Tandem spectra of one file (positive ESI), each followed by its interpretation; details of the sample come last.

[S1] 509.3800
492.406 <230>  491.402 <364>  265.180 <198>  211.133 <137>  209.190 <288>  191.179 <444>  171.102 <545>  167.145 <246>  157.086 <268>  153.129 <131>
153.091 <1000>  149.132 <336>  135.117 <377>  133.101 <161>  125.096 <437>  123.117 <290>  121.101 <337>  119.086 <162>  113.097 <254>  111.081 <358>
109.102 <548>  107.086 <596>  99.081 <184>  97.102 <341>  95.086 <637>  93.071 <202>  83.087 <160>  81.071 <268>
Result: Composition C30H53O6+; not identified further. Confidence 1.00. Retention time: 6.0 min.
Fragment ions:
95.086 = C7H11+
97.102 = C7H13+
99.081 = C6H11O+
107.086 = C8H11+
109.102 = C8H13+
111.081 = C7H11O+
113.097 = C7H13O+
119.086 = C9H11+
121.101 = C9H13+
123.117 = C9H15+
125.096 = C8H13O+
133.101 = C10H13+
135.117 = C10H15+
149.132 = C11H17+
153.091 = C9H13O2+
157.086 = C8H13O3+
171.102 = C9H15O3+
191.179 = C14H23+
209.190 = C14H25O+
211.133 = C12H19O3+
265.180 = C16H25O3+

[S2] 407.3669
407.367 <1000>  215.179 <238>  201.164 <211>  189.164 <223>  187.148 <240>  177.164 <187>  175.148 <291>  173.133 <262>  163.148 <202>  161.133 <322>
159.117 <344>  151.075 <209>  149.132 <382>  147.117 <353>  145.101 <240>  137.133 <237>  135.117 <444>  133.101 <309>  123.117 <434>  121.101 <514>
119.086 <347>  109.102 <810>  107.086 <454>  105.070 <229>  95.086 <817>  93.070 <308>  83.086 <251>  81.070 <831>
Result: Composition C30H47+; not identified further. Confidence 0.97. Retention time: 5.9 min.
Fragment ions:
81.070 = C6H9+
83.086 = C6H11+
93.070 = C7H9+
95.086 = C7H11+
105.070 = C8H9+
107.086 = C8H11+
109.102 = C8H13+
119.086 = C9H11+
121.101 = C9H13+
123.117 = C9H15+
133.101 = C10H13+
135.117 = C10H15+
137.133 = C10H17+
145.101 = C11H13+
147.117 = C11H15+
149.132 = C11H17+
159.117 = C12H15+
161.133 = C12H17+
163.148 = C12H19+
173.133 = C13H17+
175.148 = C13H19+
177.164 = C13H21+
187.148 = C14H19+
189.164 = C14H21+
201.164 = C15H21+
215.179 = C16H23+ loss of C14H24
407.367 = C30H47+ precursor

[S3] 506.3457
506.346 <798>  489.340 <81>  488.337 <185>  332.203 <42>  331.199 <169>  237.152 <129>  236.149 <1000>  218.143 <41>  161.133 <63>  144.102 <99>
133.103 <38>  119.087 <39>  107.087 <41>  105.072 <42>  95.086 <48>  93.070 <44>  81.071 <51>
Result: lyso-DGTS or lyso-DGTA betaine lipid; LDGTS 19:5; C29H47NO6; [M+H]+. Double-bond position and branching are not determined. Retention time: 6.0 min.
Fragment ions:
81.071 = C6H9+
93.070 = C7H9+
95.086 = C7H11+
144.102 = C7H14NO2+
161.133 = C12H17+
236.149 = C10H22NO5+
488.337 = C29H46NO5+ loss of H2O
506.346 = C29H48NO6+ precursor

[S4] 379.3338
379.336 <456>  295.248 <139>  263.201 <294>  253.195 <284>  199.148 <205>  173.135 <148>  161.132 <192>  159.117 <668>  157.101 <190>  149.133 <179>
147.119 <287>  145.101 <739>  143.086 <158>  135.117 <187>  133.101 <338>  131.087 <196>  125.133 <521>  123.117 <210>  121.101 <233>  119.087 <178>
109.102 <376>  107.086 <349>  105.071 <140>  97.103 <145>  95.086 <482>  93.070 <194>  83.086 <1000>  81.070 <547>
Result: Composition C28H43+; not identified further. Confidence 0.92. Retention time: 5.9 min.
Fragment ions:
81.070 = C6H9+
83.086 = C6H11+
93.070 = C7H9+
95.086 = C7H11+
107.086 = C8H11+
109.102 = C8H13+
121.101 = C9H13+
123.117 = C9H15+
125.133 = C9H17+
133.101 = C10H13+
135.117 = C10H15+
143.086 = C11H11+
145.101 = C11H13+
149.133 = C11H17+
157.101 = C12H13+
159.117 = C12H15+
161.132 = C12H17+
199.148 = C15H19+ loss of C13H24
253.195 = C19H25+ loss of C9H18
379.336 = C28H43+ precursor

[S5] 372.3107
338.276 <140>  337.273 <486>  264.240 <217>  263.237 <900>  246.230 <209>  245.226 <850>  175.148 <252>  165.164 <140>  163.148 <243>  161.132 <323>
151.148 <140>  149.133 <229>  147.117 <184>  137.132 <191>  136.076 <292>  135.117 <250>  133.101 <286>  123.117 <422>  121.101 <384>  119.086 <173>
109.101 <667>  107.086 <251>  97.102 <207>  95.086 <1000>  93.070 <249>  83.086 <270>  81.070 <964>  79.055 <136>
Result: Composition C21H42NO4+; not identified further. Confidence 1.00. Retention time: 5.6 min.
Fragment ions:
79.055 = C6H7+
81.070 = C6H9+
83.086 = C6H11+
93.070 = C7H9+
95.086 = C7H11+
97.102 = C7H13+
107.086 = C8H11+
109.101 = C8H13+
119.086 = C9H11+
121.101 = C9H13+
123.117 = C9H15+
133.101 = C10H13+
135.117 = C10H15+
137.132 = C10H17+
147.117 = C11H15+
149.133 = C11H17+
151.148 = C11H19+
161.132 = C12H17+
163.148 = C12H19+
165.164 = C12H21+
175.148 = C13H19+ loss of C8H23NO4
245.226 = C18H29+ loss of C3H13NO4
263.237 = C18H31O+ loss of C3H11NO3
337.273 = C21H37O3+ loss of H2O + NH3

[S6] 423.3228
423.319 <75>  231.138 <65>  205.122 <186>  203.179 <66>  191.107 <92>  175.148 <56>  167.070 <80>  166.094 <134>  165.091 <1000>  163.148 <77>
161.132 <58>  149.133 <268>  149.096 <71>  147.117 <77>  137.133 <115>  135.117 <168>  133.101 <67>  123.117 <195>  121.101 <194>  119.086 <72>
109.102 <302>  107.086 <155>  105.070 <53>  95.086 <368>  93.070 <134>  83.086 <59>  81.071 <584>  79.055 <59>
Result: Composition C29H43O2+; not identified further. Class: Prenol lipids. Confidence 1.00. Retention time: 6.0 min.
Fragment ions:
79.055 = C6H7+
81.071 = C6H9+
83.086 = C6H11+
93.070 = C7H9+
95.086 = C7H11+
105.070 = C8H9+
107.086 = C8H11+
109.102 = C8H13+
119.086 = C9H11+
121.101 = C9H13+
123.117 = C9H15+
133.101 = C10H13+
135.117 = C10H15+
137.133 = C10H17+
147.117 = C11H15+
149.096 = C10H13O+
149.133 = C11H17+
161.132 = C12H17+
163.148 = C12H19+
165.091 = C10H13O2+
175.148 = C13H19+
191.107 = C12H15O2+
203.179 = C15H23+
205.122 = C13H17O2+
231.138 = C15H19O2+ loss of C14H24
Ranked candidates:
Vatiquinone, CC(C)=CCCC(C)=CCCC(C)=CCCC(C)(O)CCC1=C(C)C(=O)C(C)=C(C)C1=O as [M+H-H2O]+ (30%)
CC(C)=CCCC(C)=CC=CC(C)=CCCC1(C)CCc2c(C)c(O)c(C)c(C)c2O1 as [M+H]+ (10%)
none of these (60%)

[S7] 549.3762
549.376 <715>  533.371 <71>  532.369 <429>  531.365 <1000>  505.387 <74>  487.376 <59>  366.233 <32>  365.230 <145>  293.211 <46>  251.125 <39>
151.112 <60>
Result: Likely formula C30H54O7 ([M+Na]+, ion C30H54NaO7+). Confidence 0.99. Retention time: 5.8 min.
Fragment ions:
151.112 = C10H15O+
293.211 = C18H29O3+
365.230 = C19H34NaO5+ loss of C11H20O2
487.376 = C29H52NaO4+ loss of CH2O3
505.387 = C29H54NaO5+ loss of CO2
531.365 = C30H52NaO6+ loss of H2O
549.376 = C30H54NaO7+ precursor

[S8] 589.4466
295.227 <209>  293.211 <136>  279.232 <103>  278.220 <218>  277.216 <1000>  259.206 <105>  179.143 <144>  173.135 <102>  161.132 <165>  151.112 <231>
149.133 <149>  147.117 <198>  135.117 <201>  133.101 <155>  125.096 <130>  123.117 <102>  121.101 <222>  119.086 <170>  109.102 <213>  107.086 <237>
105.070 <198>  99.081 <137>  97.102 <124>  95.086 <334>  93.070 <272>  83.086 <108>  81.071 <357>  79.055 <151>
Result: Composition C36H61O6+; not identified further. Confidence 0.99. Retention time: 5.7 min.
Fragment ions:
79.055 = C6H7+
81.071 = C6H9+
83.086 = C6H11+
93.070 = C7H9+
95.086 = C7H11+
97.102 = C7H13+
99.081 = C6H11O+
105.070 = C8H9+
107.086 = C8H11+
109.102 = C8H13+
119.086 = C9H11+
121.101 = C9H13+
123.117 = C9H15+
125.096 = C8H13O+
133.101 = C10H13+
135.117 = C10H15+
147.117 = C11H15+
149.133 = C11H17+
151.112 = C10H15O+
161.132 = C12H17+
179.143 = C12H19O+
259.206 = C18H27O+
277.216 = C18H29O2+
279.232 = C18H31O2+
293.211 = C18H29O3+
295.227 = C18H31O3+

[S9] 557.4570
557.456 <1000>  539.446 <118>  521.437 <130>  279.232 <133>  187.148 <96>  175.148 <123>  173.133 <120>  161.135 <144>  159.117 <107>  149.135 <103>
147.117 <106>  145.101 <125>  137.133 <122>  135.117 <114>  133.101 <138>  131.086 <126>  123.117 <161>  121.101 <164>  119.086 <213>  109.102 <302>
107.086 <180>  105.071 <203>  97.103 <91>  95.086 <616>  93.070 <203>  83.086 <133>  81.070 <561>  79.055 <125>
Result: Best ion formula, uncertain: C36H61O4+. Confidence 0.70. Retention time: 6.1 min.
Fragment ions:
79.055 = C6H7+
81.070 = C6H9+
83.086 = C6H11+
93.070 = C7H9+
95.086 = C7H11+
107.086 = C8H11+
109.102 = C8H13+
119.086 = C9H11+
121.101 = C9H13+
123.117 = C9H15+
131.086 = C10H11+
133.101 = C10H13+
135.117 = C10H15+
137.133 = C10H17+
145.101 = C11H13+
147.117 = C11H15+
159.117 = C12H15+
173.133 = C13H17+
175.148 = C13H19+
187.148 = C14H19+
279.232 = C18H31O2+
521.437 = C36H57O2+ loss of 2 H2O
539.446 = C36H59O3+ loss of H2O
557.456 = C36H61O4+ precursor

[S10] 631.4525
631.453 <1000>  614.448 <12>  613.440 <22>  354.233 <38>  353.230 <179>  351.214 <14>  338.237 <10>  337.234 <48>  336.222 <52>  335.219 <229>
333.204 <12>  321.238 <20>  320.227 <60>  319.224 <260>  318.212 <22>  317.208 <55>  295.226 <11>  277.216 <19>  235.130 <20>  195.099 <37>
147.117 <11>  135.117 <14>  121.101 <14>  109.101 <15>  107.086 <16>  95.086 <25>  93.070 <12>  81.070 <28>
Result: Likely formula C36H64O7 ([M+Na]+, ion C36H64NaO7+). Confidence 0.93. Retention time: 5.8 min.
Fragment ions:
81.070 = C6H9+
93.070 = C7H9+
95.086 = C7H11+
107.086 = C8H11+
109.101 = C8H13+
121.101 = C9H13+
135.117 = C10H15+
147.117 = C11H15+
195.099 = C9H16NaO3+
235.130 = C12H20NaO3+
317.208 = C18H30NaO3+
319.224 = C18H32NaO3+
333.204 = C18H30NaO4+
335.219 = C18H32NaO4+
337.234 = C18H34NaO4+
351.214 = C18H32NaO5+
353.230 = C18H34NaO5+
631.453 = C36H64NaO7+ precursor

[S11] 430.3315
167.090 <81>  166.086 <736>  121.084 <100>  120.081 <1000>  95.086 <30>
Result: Likely formula C27H43NO3 ([M+H]+, ion C27H44NO3+). Class: Carboxylic acids and derivatives. Confidence 1.00. Retention time: 5.8 min.
Fragment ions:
120.081 = C8H10N+
166.086 = C9H12NO2+

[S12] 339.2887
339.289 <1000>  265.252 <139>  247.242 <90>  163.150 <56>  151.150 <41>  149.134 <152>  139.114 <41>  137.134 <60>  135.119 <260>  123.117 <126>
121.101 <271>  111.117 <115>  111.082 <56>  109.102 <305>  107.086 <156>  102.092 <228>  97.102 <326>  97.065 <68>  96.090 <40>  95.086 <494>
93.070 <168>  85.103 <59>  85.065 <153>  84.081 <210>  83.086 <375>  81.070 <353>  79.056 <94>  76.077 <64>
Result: The ion is best explained as C21H39O3+. Retention time: 5.8 min.
Fragment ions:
81.070 = C6H9+
83.086 = C6H11+
85.065 = C5H9O+
93.070 = C7H9+
95.086 = C7H11+
97.065 = C6H9O+
97.102 = C7H13+
107.086 = C8H11+
109.102 = C8H13+
111.117 = C8H15+
121.101 = C9H13+
123.117 = C9H15+
247.242 = C18H31+ loss of C3H8O3
265.252 = C18H33O+ loss of C3H6O2
339.289 = C21H39O3+ precursor

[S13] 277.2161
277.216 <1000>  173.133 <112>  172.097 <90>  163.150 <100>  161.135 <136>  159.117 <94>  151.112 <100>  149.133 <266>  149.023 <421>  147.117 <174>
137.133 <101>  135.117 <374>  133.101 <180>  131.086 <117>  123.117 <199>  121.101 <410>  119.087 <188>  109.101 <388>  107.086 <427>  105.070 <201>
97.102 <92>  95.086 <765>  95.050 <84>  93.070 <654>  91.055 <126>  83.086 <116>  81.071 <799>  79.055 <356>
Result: Composition C18H29O2+; not identified further. Confidence 1.00. Retention time: 5.9 min.
Fragment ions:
79.055 = C6H7+ loss of C12H22O2
81.071 = C6H9+ loss of C12H20O2
83.086 = C6H11+ loss of C12H18O2
91.055 = C7H7+ loss of C11H22O2
93.070 = C7H9+ loss of C11H20O2
95.050 = C6H7O+ loss of C12H22O
95.086 = C7H11+ loss of C11H18O2
97.102 = C7H13+ loss of C11H16O2
105.070 = C8H9+ loss of C10H20O2
107.086 = C8H11+ loss of C10H18O2
109.101 = C8H13+ loss of C10H16O2
121.101 = C9H13+ loss of C9H16O2
123.117 = C9H15+ loss of C9H14O2
131.086 = C10H11+ loss of C8H18O2
133.101 = C10H13+ loss of C8H16O2
135.117 = C10H15+ loss of C8H14O2
137.133 = C10H17+ loss of C8H12O2
147.117 = C11H15+ loss of C7H14O2
149.133 = C11H17+ loss of C7H12O2
151.112 = C10H15O+ loss of C8H14O
159.117 = C12H15+ loss of C6H14O2
173.133 = C13H17+ loss of C5H12O2
277.216 = C18H29O2+ precursor

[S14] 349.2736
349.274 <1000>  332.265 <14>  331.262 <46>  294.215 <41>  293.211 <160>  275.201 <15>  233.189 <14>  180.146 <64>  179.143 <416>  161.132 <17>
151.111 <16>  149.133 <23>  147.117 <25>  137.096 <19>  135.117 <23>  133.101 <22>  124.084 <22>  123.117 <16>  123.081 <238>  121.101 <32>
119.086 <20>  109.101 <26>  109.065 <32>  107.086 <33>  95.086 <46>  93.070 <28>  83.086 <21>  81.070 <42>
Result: Composition C22H37O3+; not identified further. Confidence 0.99. Retention time: 5.7 min.
Fragment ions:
81.070 = C6H9+
83.086 = C6H11+
93.070 = C7H9+
95.086 = C7H11+
107.086 = C8H11+
109.065 = C7H9O+
109.101 = C8H13+
119.086 = C9H11+
121.101 = C9H13+
123.081 = C8H11O+
133.101 = C10H13+
135.117 = C10H15+
137.096 = C9H13O+
147.117 = C11H15+
149.133 = C11H17+
179.143 = C12H19O+ loss of C10H18O2
293.211 = C18H29O3+ loss of C4H8
331.262 = C22H35O2+ loss of H2O
349.274 = C22H37O3+ precursor

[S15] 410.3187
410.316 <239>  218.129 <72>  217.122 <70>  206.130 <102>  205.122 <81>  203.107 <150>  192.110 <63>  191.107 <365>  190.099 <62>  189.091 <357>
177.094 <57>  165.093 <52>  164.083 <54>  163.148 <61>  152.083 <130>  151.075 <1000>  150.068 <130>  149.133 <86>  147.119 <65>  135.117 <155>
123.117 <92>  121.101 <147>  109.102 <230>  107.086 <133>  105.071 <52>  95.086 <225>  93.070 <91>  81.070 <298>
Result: The ion is best explained as C28H42O2+. Retention time: 6.1 min.
Fragment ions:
81.070 = C6H9+
93.070 = C7H9+
95.086 = C7H11+
105.071 = C8H9+
107.086 = C8H11+
109.102 = C8H13+
121.101 = C9H13+
123.117 = C9H15+
135.117 = C10H15+
149.133 = C11H17+
150.068 = C9H10O2+•
151.075 = C9H11O2+
152.083 = C9H12O2+•
163.148 = C12H19+
189.091 = C12H13O2+
191.107 = C12H15O2+
203.107 = C13H15O2+
205.122 = C13H17O2+
206.130 = C13H18O2+•
217.122 = C14H17O2+ loss of C14H25
410.316 = C28H42O2+ precursor

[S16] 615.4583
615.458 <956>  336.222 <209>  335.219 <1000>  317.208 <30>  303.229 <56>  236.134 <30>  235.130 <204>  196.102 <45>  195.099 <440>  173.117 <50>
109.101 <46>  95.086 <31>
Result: Likely formula C36H64O6 ([M+Na]+, ion C36H64NaO6+). Class: Fatty Acyls. Confidence 0.91. Retention time: 6.2 min.
Fragment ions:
109.101 = C8H13+
173.117 = C9H17O3+
195.099 = C9H16NaO3+
235.130 = C12H20NaO3+
303.229 = C18H32NaO2+
335.219 = C18H32NaO4+
615.458 = C36H64NaO6+ precursor

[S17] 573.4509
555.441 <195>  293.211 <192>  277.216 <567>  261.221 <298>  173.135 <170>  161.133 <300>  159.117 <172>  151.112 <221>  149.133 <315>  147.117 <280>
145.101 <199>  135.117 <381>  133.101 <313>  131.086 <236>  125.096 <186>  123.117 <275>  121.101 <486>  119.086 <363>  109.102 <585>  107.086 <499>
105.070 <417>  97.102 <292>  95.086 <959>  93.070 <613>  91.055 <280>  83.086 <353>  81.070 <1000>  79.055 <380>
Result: Composition C36H61O5+; not identified further. Confidence 0.96. Retention time: 5.7 min.
Fragment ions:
79.055 = C6H7+
81.070 = C6H9+
83.086 = C6H11+
91.055 = C7H7+
93.070 = C7H9+
95.086 = C7H11+
97.102 = C7H13+
105.070 = C8H9+
107.086 = C8H11+
109.102 = C8H13+
119.086 = C9H11+
121.101 = C9H13+
123.117 = C9H15+
125.096 = C8H13O+
131.086 = C10H11+
133.101 = C10H13+
135.117 = C10H15+
145.101 = C11H13+
147.117 = C11H15+
149.133 = C11H17+
151.112 = C10H15O+
159.117 = C12H15+
161.133 = C12H17+
261.221 = C18H29O+
277.216 = C18H29O2+
293.211 = C18H29O3+
555.441 = C36H59O4+ loss of H2O

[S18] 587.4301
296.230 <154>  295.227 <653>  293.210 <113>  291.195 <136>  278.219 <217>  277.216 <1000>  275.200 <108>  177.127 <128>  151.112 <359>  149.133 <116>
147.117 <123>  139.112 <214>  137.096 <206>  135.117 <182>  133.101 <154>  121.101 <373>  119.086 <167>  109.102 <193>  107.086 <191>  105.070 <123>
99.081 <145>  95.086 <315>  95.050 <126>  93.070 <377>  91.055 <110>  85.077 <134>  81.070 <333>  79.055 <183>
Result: Best ion formula, uncertain: C36H59O6+. Confidence 0.80. Retention time: 5.8 min.
Fragment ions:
79.055 = C6H7+
81.070 = C6H9+
91.055 = C7H7+
93.070 = C7H9+
95.050 = C6H7O+
95.086 = C7H11+
99.081 = C6H11O+
105.070 = C8H9+
107.086 = C8H11+
109.102 = C8H13+
119.086 = C9H11+
121.101 = C9H13+
133.101 = C10H13+
135.117 = C10H15+
137.096 = C9H13O+
139.112 = C9H15O+
147.117 = C11H15+
149.133 = C11H17+
151.112 = C10H15O+
177.127 = C12H17O+
275.200 = C18H27O2+
277.216 = C18H29O2+
291.195 = C18H27O3+
293.210 = C18H29O3+
295.227 = C18H31O3+

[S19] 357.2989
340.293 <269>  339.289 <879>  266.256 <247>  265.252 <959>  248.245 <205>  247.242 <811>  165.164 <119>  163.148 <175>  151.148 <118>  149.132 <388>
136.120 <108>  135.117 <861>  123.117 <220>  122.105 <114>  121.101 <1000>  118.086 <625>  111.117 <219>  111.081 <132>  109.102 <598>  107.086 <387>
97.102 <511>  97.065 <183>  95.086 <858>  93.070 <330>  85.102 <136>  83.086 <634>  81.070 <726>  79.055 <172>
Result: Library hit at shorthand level: MG 18:1 | C21H40O4 | [M+H]+. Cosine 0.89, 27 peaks. Retention time: 5.8 min.
Fragment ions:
81.070 = C6H9+
83.086 = C6H11+
85.102 = C6H13+
93.070 = C7H9+
95.086 = C7H11+
97.065 = C6H9O+
97.102 = C7H13+
107.086 = C8H11+
109.102 = C8H13+
111.081 = C7H11O+
111.117 = C8H15+
121.101 = C9H13+
123.117 = C9H15+
135.117 = C10H15+
149.132 = C11H17+
151.148 = C11H19+
163.148 = C12H19+ loss of C9H22O4
165.164 = C12H21+ loss of C9H20O4
247.242 = C18H31+ loss of C3H10O4
265.252 = C18H33O+ loss of C3H8O3
339.289 = C21H39O3+ loss of H2O

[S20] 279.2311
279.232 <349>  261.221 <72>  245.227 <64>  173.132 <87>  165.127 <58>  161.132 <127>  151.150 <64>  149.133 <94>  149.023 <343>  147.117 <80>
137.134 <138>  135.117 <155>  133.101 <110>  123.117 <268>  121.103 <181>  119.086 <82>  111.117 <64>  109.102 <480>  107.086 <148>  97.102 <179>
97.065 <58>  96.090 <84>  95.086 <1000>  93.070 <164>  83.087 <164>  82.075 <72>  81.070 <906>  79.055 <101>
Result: Composition C18H31O2+; not identified further. Class: Fatty Acyls. Confidence 1.00. Retention time: 5.9 min.
Fragment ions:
79.055 = C6H7+
81.070 = C6H9+ loss of C12H22O2
93.070 = C7H9+ loss of C11H22O2
95.086 = C7H11+ loss of C11H20O2
97.065 = C6H9O+ loss of C12H22O
97.102 = C7H13+ loss of C11H18O2
107.086 = C8H11+ loss of C10H20O2
109.102 = C8H13+ loss of C10H18O2
111.117 = C8H15+ loss of C10H16O2
119.086 = C9H11+ loss of C9H20O2
123.117 = C9H15+ loss of C9H16O2
133.101 = C10H13+ loss of C8H18O2
135.117 = C10H15+ loss of C8H16O2
147.117 = C11H15+ loss of C7H16O2
149.133 = C11H17+ loss of C7H14O2
161.132 = C12H17+ loss of C6H14O2
165.127 = C11H17O+ loss of C7H14O
261.221 = C18H29O+ loss of H2O
279.232 = C18H31O2+ precursor

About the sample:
Organism or sample type: Zea mays
Acquired on: Q-Exactive
Health: healthy
Method: Q-Exactive LC-MS/MS
Project: 3D-Maize I
Keywords: Maize, Metabolomics, LC-MS/MS
